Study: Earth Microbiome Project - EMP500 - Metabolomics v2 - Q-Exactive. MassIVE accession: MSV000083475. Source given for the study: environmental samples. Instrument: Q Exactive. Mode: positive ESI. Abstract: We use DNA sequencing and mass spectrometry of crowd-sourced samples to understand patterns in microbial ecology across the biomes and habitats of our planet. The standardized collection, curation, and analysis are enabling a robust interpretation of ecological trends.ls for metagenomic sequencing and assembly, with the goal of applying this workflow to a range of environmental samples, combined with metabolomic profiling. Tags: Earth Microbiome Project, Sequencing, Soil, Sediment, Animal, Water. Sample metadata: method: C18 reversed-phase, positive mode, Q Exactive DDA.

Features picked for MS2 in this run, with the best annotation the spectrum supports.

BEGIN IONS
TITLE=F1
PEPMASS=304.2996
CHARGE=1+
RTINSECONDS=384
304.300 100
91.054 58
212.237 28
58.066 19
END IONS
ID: Fragments: 212.237 C14H30N+, 91.054 C7H7+, 58.066 C3H8N+. Benzododecinium, CCCCCCCCCCCC[N+](C)(C)Cc1ccccc1 or a close isomer (C21H38N, [M]+). Estimated probability 0.97.
Candidates for C21H38N [M]+, with the chance of each: Benzododecinium, CCCCCCCCCCCC[N+](C)(C)Cc1ccccc1 97% | not listed 3%

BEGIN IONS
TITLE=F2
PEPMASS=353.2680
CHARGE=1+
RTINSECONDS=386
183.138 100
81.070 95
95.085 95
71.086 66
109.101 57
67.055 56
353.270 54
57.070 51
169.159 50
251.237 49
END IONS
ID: Peaks explained: 183.138 C11H19O2+, 81.070 C6H9+. Composition C21H37O4+; not identified further. Estimated probability 1.00.

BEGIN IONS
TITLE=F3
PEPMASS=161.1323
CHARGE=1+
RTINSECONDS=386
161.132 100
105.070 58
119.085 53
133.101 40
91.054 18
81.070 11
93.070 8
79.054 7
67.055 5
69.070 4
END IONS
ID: Fragments: 119.085 C9H11+, 105.070 C8H9+, 91.054 C7H7+. Composition C12H17+; not identified further. Estimated probability 0.99.

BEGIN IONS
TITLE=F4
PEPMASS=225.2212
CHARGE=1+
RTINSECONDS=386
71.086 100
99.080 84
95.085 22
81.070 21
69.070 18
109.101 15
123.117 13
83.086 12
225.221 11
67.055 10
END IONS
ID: Composition C15H29O+; not identified further. Estimated probability 1.00.

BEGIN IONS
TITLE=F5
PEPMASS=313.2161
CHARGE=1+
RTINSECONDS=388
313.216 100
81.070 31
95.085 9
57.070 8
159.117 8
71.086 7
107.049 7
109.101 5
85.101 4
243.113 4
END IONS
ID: Main product ions: 159.117 C12H15+, 95.085 C7H11+, 81.070 C6H9+, 57.070 C4H9+. Composition C21H29O2+; not identified further. Estimated probability 1.00.

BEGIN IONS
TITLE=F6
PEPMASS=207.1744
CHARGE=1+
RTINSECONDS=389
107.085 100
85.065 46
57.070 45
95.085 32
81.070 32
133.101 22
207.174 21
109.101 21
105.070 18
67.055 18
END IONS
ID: Main product ions: 107.085 C8H11+, 85.065 C5H9O+. Composition C14H23O+; not identified further. Estimated probability 1.00.

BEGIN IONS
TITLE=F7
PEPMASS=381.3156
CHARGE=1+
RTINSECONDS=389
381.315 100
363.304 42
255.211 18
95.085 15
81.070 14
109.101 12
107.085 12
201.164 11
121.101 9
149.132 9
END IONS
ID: Main product ions: 363.304 C27H39+, 255.211 C19H27+, 95.085 C7H11+, 81.070 C6H9+. Composition C27H41O+; not identified further. Likely class: Steroids and steroid derivatives. Estimated probability 1.00.

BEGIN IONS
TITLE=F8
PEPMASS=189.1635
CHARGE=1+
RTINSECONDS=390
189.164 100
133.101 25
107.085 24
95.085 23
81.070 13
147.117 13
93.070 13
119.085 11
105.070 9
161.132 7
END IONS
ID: Assigned ions: 107.085 C8H11+, 95.085 C7H11+. Composition C14H21+; not identified further. Estimated probability 1.00.

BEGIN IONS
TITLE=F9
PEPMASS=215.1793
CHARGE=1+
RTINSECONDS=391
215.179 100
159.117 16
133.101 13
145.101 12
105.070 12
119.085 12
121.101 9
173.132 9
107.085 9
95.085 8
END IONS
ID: Fragment formulas: 173.132 C13H17+, 159.117 C12H15+, 119.085 C9H11+, 107.085 C8H11+, 105.070 C8H9+, 95.085 C7H11+. Composition C16H23+; not identified further. Estimated probability 1.00.

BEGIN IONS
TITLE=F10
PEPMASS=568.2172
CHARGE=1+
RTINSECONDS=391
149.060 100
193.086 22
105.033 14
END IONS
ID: Peaks explained: 193.086 C11H13O3+, 149.060 C9H9O2+, 105.033 C7H5O+. C30H34NO10+; most likely C30H30O10 as [M+NH4]+. No structure assigned. Estimated probability 0.99.
Candidates for C30H30O10 [M+NH4]+, with the chance of each: O=C(OCCOCCOC(=O)c1ccccc1C(=O)OCCOCCOC(=O)c1ccccc1)c1ccccc1 (in silico) 19% | not listed 81%

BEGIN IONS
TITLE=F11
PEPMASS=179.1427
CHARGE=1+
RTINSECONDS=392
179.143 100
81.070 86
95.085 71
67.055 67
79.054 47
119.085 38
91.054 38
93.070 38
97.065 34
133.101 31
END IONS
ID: Peaks explained: 95.085 C7H11+, 81.070 C6H9+. Composition C12H19O+; not identified further. Estimated probability 1.00.

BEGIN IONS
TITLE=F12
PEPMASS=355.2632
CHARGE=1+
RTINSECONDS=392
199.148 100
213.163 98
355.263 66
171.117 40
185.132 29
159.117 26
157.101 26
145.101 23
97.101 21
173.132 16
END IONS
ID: Main product ions: 213.163 C16H21+, 199.148 C15H19+, 185.132 C14H17+, 171.117 C13H15+. Composition C24H35O2+; not identified further. Estimated probability 1.00.
Candidates for C24H38O4 [M+H-2H2O]+, with the chance of each: Apocholic acid, CC(CCC(=O)O)C1CCC2=C3CCC4CC(O)CCC4(C)C3CC(O)C21C 7% | CC(CCC(=O)O)C1CCC2C3C(O)CC4CCC=CC4(C)C3CC(O)C12C 7% | not listed 86%
